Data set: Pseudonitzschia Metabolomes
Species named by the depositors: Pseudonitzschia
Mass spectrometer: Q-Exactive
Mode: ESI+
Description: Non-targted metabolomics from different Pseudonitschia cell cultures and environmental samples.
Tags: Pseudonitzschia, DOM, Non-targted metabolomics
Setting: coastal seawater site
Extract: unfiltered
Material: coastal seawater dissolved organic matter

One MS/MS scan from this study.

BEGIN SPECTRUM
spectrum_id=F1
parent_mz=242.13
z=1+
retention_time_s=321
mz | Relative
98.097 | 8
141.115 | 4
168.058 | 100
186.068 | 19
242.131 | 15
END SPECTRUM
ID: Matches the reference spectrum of threo-Dihydrobupropion. Formula C13H20ClNO, ion [M+H]+, structure CC(NC(C)(C)C)C(O)c1cccc(Cl)c1. Stereochemistry is not determined. (Benzene and substituted derivatives).
Peak assignments: 168.058 C9H11ClN+ (loss of C4H10O) | 186.068 C9H13ClNO+ (*NC(C)C(O)c1cccc(Cl)c1) | 242.131 C13H21ClNO+ precursor
